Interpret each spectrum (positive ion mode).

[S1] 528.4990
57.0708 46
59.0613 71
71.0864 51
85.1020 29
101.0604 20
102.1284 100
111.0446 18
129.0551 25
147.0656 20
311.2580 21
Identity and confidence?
Ion formula C32H66NO4+; adduct and structure open. It comes off at 3.1 min.
Peak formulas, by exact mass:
57.0708 C4H9+
71.0864 C5H11+
85.1020 C6H13+
101.0604 C5H9O2+
111.0446 C6H7O2+
129.0551 C6H9O3+
147.0656 C6H11O4+

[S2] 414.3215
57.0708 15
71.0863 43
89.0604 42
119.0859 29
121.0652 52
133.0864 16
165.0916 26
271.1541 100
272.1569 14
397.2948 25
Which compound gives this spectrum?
Ion formula C23H44NO5+; adduct and structure open. It comes off at 3.4 min.
Peak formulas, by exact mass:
57.0708 C4H9+
71.0863 C5H11+
119.0859 C9H11+
121.0652 C8H9O+
165.0916 C10H13O2+
271.1541 C14H23O5+
397.2948 C23H41O5+ (NH3 lost)

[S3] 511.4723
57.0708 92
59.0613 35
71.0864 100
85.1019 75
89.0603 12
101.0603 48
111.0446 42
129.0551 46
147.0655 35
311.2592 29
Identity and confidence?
Ion formula C32H63O4+; adduct and structure open. It comes off at 3.6 min.
Peak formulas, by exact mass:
57.0708 C4H9+
71.0864 C5H11+
85.1019 C6H13+
101.0603 C5H9O2+
111.0446 C6H7O2+
129.0551 C6H9O3+
147.0655 C6H11O4+
311.2592 C19H35O3+

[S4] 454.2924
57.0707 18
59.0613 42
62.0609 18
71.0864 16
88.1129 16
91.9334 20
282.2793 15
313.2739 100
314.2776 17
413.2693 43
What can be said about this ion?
[M+H]+ of LPE 16:0, C21H44NO7P (rule-based lipid annotation). The spectrum gives chain length, not branching or attachment site. It comes off at 3.9 min.
Peak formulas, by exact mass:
57.0707 C4H9+
62.0609 C2H8NO+
71.0864 C5H11+
88.1129 C5H14N+
282.2793 C18H36NO+
313.2739 C19H37O3+
413.2693 C19H42O7P+ (C2H3N lost)

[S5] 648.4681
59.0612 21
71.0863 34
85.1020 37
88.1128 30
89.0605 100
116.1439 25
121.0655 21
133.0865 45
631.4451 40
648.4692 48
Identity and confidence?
Ion formula C34H66NO10+; adduct and structure open. It comes off at 3.4 min.
Peak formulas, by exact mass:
71.0863 C5H11+
85.1020 C6H13+
121.0655 C8H9O+
631.4451 C34H63O10+ (NH3 lost)
648.4692 C34H66NO10+ precursor

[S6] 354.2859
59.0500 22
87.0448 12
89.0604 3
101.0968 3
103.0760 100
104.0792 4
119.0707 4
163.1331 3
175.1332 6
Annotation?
C17H40NO6+; most likely C17H36O6 as [M+NH4]+. No structure assigned. Class: Organooxygen compounds. It comes off at 3.7 min.
Chance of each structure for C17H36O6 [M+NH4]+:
CCCCOCCOCCOCOCCOCCOCCCC: 42%
other: 58%
Peak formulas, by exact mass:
59.0500 C3H7O+
87.0448 C4H7O2+
103.0760 C5H11O2+
175.1332 C9H19O3+

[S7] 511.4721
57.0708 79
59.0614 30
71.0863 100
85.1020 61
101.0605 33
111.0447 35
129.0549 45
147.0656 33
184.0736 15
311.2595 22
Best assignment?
Ion formula C32H63O4+; adduct and structure open. It comes off at 3.2 min.
Peak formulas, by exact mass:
57.0708 C4H9+
71.0863 C5H11+
85.1020 C6H13+
101.0605 C5H9O2+
111.0447 C6H7O2+
129.0549 C6H9O3+
147.0656 C6H11O4+
311.2595 C19H35O3+

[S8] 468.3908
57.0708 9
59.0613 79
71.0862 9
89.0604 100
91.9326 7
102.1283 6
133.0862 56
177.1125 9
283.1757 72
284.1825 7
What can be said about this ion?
C24H54NO7+; most likely C24H50O7 as [M+NH4]+. No structure assigned. It comes off at 3.8 min.
Chance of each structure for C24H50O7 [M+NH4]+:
Hexaethylene glycol monododecyl ether, CCCCCCCCCCCCOCCOCCOCCOCCOCCOCCO: 18%
CCCCCCCCCCC(C)OCCOCCOCCOCCOCCOCCO (in silico): 5%
CC(C)CC(C)CC(CC(C)C)OCCOCCOCCOCCOCCOCCO: 4%
other: 73%
Peak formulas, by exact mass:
57.0708 C4H9+
71.0862 C5H11+
283.1757 C12H27O7+

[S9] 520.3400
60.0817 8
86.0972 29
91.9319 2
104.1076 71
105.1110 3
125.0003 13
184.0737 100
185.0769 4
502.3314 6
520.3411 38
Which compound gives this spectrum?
lysophosphatidylcholine; LPC 18:2; C26H50NO7P; [M+H]+. Double-bond position and branching are not determined. It comes off at 3.3 min.
Peak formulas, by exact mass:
60.0817 C3H10N+
86.0972 C5H12N+
104.1076 C5H14NO+
125.0003 C2H6O4P+
184.0737 C5H15NO4P+
502.3314 C26H49NO6P+ (H2O lost)
520.3411 C26H51NO7P+ precursor

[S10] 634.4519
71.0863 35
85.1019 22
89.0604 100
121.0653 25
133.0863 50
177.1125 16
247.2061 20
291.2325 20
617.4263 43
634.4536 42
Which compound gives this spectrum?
Ion formula C33H64NO10+; adduct and structure open. It comes off at 3.3 min.
Peak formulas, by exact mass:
71.0863 C5H11+
85.1019 C6H13+
89.0604 C4H9O2+
121.0653 C8H9O+
133.0863 C6H13O3+
177.1125 C8H17O4+
247.2061 C17H27O+
291.2325 C19H31O2+
617.4263 C33H61O10+ (NH3 lost)
634.4536 C33H64NO10+ precursor

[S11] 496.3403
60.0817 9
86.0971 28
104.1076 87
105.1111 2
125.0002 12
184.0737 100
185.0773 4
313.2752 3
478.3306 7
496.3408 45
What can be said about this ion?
lysophosphatidylcholine; LPC 16:0; C24H50NO7P; [M+H]+. Branching and the place of the chain on the backbone are not determined. It comes off at 4.0 min.
Peak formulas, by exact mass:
60.0817 C3H10N+
86.0971 C5H12N+
104.1076 C5H14NO+
125.0002 C2H6O4P+
184.0737 C5H15NO4P+
478.3306 C24H49NO6P+ (H2O lost)
496.3408 C24H51NO7P+ precursor

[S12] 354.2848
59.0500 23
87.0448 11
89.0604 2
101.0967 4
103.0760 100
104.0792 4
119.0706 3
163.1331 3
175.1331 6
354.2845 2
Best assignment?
C17H40NO6+; most likely C17H36O6 as [M+NH4]+. No structure assigned. It comes off at 3.3 min.
Chance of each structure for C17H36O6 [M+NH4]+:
CCCCOCCOCCOCOCCOCCOCCCC: 42%
other: 58%
Peak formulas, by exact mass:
59.0500 C3H7O+
87.0448 C4H7O2+
103.0760 C5H11O2+
175.1331 C9H19O3+
354.2845 C17H40NO6+ precursor

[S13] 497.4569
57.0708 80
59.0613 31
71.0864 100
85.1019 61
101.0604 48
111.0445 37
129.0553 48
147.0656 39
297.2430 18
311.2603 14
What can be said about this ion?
Ion formula C31H61O4+; adduct and structure open. It comes off at 3.3 min.
Peak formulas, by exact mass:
57.0708 C4H9+
71.0864 C5H11+
85.1019 C6H13+
101.0604 C5H9O2+
111.0445 C6H7O2+
129.0553 C6H9O3+
147.0656 C6H11O4+
297.2430 C18H33O3+
311.2603 C19H35O3+

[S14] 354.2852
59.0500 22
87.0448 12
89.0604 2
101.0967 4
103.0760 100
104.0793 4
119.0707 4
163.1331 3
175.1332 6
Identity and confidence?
C17H40NO6+; most likely C17H36O6 as [M+NH4]+. No structure assigned. Class: Organooxygen compounds. It comes off at 3.8 min.
Chance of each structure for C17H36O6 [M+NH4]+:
CCCCOCCOCCOCOCCOCCOCCCC: 42%
other: 58%
Peak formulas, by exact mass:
59.0500 C3H7O+
87.0448 C4H7O2+
101.0967 C6H13O+
103.0760 C5H11O2+
175.1332 C9H19O3+

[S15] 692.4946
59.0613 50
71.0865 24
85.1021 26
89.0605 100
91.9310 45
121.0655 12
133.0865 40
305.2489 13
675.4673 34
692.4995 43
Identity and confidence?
C36H70NO11+; most likely C36H66O11 as [M+NH4]+. No structure assigned. Class: Phenol ethers. It comes off at 3.3 min.
Chance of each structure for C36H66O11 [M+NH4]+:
CCCCCCCCCCc1ccc(OCCOCCOCCOCCOCCOCCOCCOCCOCCOCCO)cc1 (in silico): 11%
CCCCCCCCCCc1ccccc1OCCOCCOCCOCCOCCOCCOCCOCCOCCOCCO: 7%
other: 82%
Peak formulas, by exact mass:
71.0865 C5H11+
85.1021 C6H13+
89.0605 C4H9O2+
121.0655 C8H9O+
133.0865 C6H13O3+
305.2489 C20H33O2+
675.4673 C36H67O11+ (NH3 lost)
692.4995 C36H70NO11+ precursor

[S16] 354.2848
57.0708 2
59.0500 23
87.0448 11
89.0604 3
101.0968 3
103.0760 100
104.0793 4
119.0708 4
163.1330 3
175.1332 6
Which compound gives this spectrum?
C17H40NO6+; most likely C17H36O6 as [M+NH4]+. No structure assigned. It comes off at 3.4 min.
Chance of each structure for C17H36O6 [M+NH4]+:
CCCCOCCOCCOCOCCOCCOCCCC: 42%
other: 58%
Peak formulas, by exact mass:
59.0500 C3H7O+
87.0448 C4H7O2+
103.0760 C5H11O2+
175.1332 C9H19O3+

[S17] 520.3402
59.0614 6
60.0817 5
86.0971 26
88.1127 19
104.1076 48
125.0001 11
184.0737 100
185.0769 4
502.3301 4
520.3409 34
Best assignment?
Lipid: LPC 18:2 (C26H50NO7P, [M+H]+). It comes off at 3.6 min.
Peak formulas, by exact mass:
60.0817 C3H10N+
86.0971 C5H12N+
88.1127 C5H14N+
104.1076 C5H14NO+
125.0001 C2H6O4P+
184.0737 C5H15NO4P+
520.3409 C26H51NO7P+ precursor

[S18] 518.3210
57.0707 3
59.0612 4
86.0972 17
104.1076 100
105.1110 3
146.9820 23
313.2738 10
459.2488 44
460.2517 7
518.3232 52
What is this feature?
[M+Na]+ of LPC 16:0, C24H50NO7P; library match, given at the level the spectrum supports. The spectrum gives chain length, not branching or attachment site. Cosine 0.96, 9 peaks. It comes off at 4.0 min.
Peak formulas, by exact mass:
57.0707 C4H9+
86.0972 C5H12N+
104.1076 C5H14NO+
146.9820 C2H5NaO4P+
313.2738 C19H37O3+
459.2488 C21H41NaO7P+ (C3H9N lost)
518.3232 C24H50NNaO7P+ precursor

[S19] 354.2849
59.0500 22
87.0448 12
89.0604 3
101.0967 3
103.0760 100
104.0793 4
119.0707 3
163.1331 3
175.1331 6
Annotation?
C17H40NO6+; most likely C17H36O6 as [M+NH4]+. No structure assigned. Class: Organooxygen compounds. It comes off at 3.1 min.
Chance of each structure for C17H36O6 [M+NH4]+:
CCCCOCCOCCOCOCCOCCOCCCC: 42%
other: 58%
Peak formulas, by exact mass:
59.0500 C3H7O+
87.0448 C4H7O2+
103.0760 C5H11O2+
175.1331 C9H19O3+

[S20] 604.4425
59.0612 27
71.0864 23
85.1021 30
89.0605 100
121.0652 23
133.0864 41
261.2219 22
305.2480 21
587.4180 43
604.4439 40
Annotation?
Ion formula C32H62NO9+; adduct and structure open. It comes off at 3.6 min.
Peak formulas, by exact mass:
71.0864 C5H11+
85.1021 C6H13+
121.0652 C8H9O+
261.2219 C18H29O+
305.2480 C20H33O2+
587.4180 C32H59O9+ (NH3 lost)
604.4439 C32H62NO9+ precursor

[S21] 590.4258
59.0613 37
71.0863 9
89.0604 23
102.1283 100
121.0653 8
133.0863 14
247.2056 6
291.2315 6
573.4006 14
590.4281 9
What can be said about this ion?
Ion formula C31H60NO9+; adduct and structure open. It comes off at 3.4 min.
Peak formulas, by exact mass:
71.0863 C5H11+
121.0653 C8H9O+
247.2056 C17H27O+
291.2315 C19H31O2+
573.4006 C31H57O9+ (NH3 lost)
590.4281 C31H60NO9+ precursor

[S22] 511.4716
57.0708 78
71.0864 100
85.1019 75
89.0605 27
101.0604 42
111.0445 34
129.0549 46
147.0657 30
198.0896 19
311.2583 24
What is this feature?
Ion formula C32H63O4+; adduct and structure open. It comes off at 3.9 min.
Peak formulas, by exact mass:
57.0708 C4H9+
71.0864 C5H11+
85.1019 C6H13+
101.0604 C5H9O2+
111.0445 C6H7O2+
129.0549 C6H9O3+
147.0657 C6H11O4+
311.2583 C19H35O3+

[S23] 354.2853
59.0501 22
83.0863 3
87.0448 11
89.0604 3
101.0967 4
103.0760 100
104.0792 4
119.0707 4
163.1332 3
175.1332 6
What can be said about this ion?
C17H40NO6+; most likely C17H36O6 as [M+NH4]+. No structure assigned. Class: Organooxygen compounds. It comes off at 3.0 min.
Chance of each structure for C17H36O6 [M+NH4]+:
CCCCOCCOCCOCOCCOCCOCCCC: 42%
other: 58%
Peak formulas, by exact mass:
59.0501 C3H7O+
87.0448 C4H7O2+
103.0760 C5H11O2+
175.1332 C9H19O3+

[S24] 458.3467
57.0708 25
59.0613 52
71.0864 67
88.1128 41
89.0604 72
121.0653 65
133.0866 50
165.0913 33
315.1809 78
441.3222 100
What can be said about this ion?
Ion formula C25H48NO6+; adduct and structure open. It comes off at 3.3 min.
Peak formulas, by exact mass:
57.0708 C4H9+
71.0864 C5H11+
121.0653 C8H9O+
165.0913 C10H13O2+
315.1809 C16H27O6+
441.3222 C25H45O6+ (NH3 lost)

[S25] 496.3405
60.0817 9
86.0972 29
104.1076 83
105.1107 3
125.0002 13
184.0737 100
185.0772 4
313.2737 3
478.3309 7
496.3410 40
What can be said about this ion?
Fragments are those of a lysophosphatidylcholine. Mass fits LPC 16:0, C24H50NO7P, as [M+H]+. The spectrum gives chain length, not branching or attachment site. It comes off at 3.8 min.
Peak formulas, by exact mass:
60.0817 C3H10N+
86.0972 C5H12N+
104.1076 C5H14NO+
125.0002 C2H6O4P+
184.0737 C5H15NO4P+
478.3309 C24H49NO6P+ (H2O lost)
496.3410 C24H51NO7P+ precursor

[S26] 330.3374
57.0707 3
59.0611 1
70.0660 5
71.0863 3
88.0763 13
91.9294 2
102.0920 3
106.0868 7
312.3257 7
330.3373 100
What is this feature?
Ion formula C20H44NO2+; adduct and structure open. It comes off at 3.7 min.
Peak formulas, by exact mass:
57.0707 C4H9+
71.0863 C5H11+
312.3257 C20H42NO+ (H2O lost)
330.3373 C20H44NO2+ precursor

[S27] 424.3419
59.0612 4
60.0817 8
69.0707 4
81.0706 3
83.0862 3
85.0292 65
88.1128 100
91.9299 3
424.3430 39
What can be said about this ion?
Ion formula C25H46NO4+; adduct and structure open. It comes off at 3.2 min.
Peak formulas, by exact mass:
60.0817 C3H10N+
69.0707 C5H9+
85.0292 C4H5O2+
88.1128 C5H14N+
424.3430 C25H46NO4+ precursor

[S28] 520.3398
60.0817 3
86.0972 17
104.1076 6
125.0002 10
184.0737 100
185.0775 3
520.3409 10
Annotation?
lysophosphatidylcholine; LPC 18:2; C26H50NO7P; [M+H]+. Double-bond position and branching are not determined. It comes off at 3.2 min.
Peak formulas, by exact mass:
86.0972 C5H12N+
104.1076 C5H14NO+
125.0002 C2H6O4P+
184.0737 C5H15NO4P+
520.3409 C26H51NO7P+ precursor

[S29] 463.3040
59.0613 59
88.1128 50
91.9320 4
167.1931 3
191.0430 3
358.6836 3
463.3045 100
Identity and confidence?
Ion C26H38F3N4+; neutral C26H37F3N4, RDBE 9; structure open. It comes off at 3.7 min.
Peak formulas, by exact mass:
59.0613 C2H7N2+
88.1128 C5H14N+
191.0430 C10H5F2N2+
463.3045 C26H38F3N4+ precursor

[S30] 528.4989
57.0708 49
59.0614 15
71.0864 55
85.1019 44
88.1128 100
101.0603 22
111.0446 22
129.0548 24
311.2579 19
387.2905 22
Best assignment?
Ion formula C32H66NO4+; adduct and structure open. It comes off at 3.6 min.
Peak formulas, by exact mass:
57.0708 C4H9+
71.0864 C5H11+
85.1019 C6H13+
101.0603 C5H9O2+
111.0446 C6H7O2+
129.0548 C6H9O3+

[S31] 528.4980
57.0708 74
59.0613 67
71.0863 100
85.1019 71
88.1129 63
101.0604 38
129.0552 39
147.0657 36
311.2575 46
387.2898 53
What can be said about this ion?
Ion formula C32H66NO4+; adduct and structure open. It comes off at 3.3 min.
Peak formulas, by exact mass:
57.0708 C4H9+
71.0863 C5H11+
85.1019 C6H13+
101.0604 C5H9O2+
129.0552 C6H9O3+
147.0657 C6H11O4+

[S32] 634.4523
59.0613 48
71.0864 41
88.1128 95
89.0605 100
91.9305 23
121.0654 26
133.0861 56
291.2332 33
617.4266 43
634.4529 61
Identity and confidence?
Ion formula C33H64NO10+; adduct and structure open. Class: Phenol ethers. It comes off at 3.0 min.
Peak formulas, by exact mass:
71.0864 C5H11+
89.0605 C4H9O2+
121.0654 C8H9O+
133.0861 C6H13O3+
291.2332 C19H31O2+
617.4266 C33H61O10+ (NH3 lost)
634.4529 C33H64NO10+ precursor

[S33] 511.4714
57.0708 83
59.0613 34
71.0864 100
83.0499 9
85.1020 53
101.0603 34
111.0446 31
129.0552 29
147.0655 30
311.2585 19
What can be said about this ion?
Ion formula C32H63O4+; adduct and structure open. It comes off at 3.5 min.
Peak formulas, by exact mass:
57.0708 C4H9+
71.0864 C5H11+
83.0499 C5H7O+
85.1020 C6H13+
101.0603 C5H9O2+
111.0446 C6H7O2+
129.0552 C6H9O3+
147.0655 C6H11O4+
311.2585 C19H35O3+

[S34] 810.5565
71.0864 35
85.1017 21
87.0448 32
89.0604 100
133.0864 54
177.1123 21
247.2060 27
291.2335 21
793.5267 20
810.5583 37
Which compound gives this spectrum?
C41H80NO14+; most likely C41H76O14 as [M+NH4]+. No structure assigned. Class: Phenol ethers. It comes off at 3.2 min.
Chance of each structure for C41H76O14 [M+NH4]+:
CCCCCCCCCc1ccc(OCCOCCOCCOCCOCCOCCOCCOCCOCCOCCOCCOCCOCCO)cc1: 46%
CCCCCCC(C)(C)c1ccc(OCCOCCOCCOCCOCCOCCOCCOCCOCCOCCOCCOCCOCCO)cc1: 7%
CCC(C)CCC(CC)c1ccc(OCCOCCOCCOCCOCCOCCOCCOCCOCCOCCOCCOCCOCCO)cc1: 5%
CCCCCC(C)(CC)c1ccc(OCCOCCOCCOCCOCCOCCOCCOCCOCCOCCOCCOCCOCCO)cc1: 4%
other: 38%
Peak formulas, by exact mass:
71.0864 C5H11+
85.1017 C6H13+
87.0448 C4H7O2+
89.0604 C4H9O2+
133.0864 C6H13O3+
177.1123 C8H17O4+
247.2060 C17H27O+
291.2335 C19H31O2+
810.5583 C41H80NO14+ precursor

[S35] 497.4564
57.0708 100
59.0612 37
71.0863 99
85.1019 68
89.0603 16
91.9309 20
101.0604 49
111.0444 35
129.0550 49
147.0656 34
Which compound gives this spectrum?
Ion formula C31H61O4+; adduct and structure open. It comes off at 3.1 min.
Peak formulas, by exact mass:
57.0708 C4H9+
71.0863 C5H11+
85.1019 C6H13+
101.0604 C5H9O2+
111.0444 C6H7O2+
129.0550 C6H9O3+
147.0656 C6H11O4+

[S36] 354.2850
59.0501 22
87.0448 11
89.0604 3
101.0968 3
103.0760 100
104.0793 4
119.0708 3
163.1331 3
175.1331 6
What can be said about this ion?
C17H40NO6+; most likely C17H36O6 as [M+NH4]+. No structure assigned. It comes off at 3.6 min.
Chance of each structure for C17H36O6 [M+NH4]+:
CCCCOCCOCCOCOCCOCCOCCCC: 42%
other: 58%
Peak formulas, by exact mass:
59.0501 C3H7O+
87.0448 C4H7O2+
103.0760 C5H11O2+
175.1331 C9H19O3+

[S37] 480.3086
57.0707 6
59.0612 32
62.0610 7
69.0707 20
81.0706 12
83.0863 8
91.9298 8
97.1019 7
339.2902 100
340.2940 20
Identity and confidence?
lysophosphatidylethanolamine; LPE 18:1; C23H46NO7P; [M+H]+. Double-bond position and branching are not determined. It comes off at 4.1 min.
Peak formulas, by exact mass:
57.0707 C4H9+
62.0610 C2H8NO+
69.0707 C5H9+
81.0706 C6H9+
83.0863 C6H11+
97.1019 C7H13+
339.2902 C21H39O3+

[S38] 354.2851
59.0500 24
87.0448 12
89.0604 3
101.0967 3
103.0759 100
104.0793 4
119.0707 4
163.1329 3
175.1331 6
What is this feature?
C17H40NO6+; most likely C17H36O6 as [M+NH4]+. No structure assigned. Class: Organooxygen compounds. It comes off at 4.0 min.
Chance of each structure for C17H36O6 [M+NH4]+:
CCCCOCCOCCOCOCCOCCOCCCC: 42%
other: 58%
Peak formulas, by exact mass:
59.0500 C3H7O+
87.0448 C4H7O2+
103.0759 C5H11O2+
175.1331 C9H19O3+

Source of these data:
Species: Homo sapiens
MS platform: Q-Exactive
Preparation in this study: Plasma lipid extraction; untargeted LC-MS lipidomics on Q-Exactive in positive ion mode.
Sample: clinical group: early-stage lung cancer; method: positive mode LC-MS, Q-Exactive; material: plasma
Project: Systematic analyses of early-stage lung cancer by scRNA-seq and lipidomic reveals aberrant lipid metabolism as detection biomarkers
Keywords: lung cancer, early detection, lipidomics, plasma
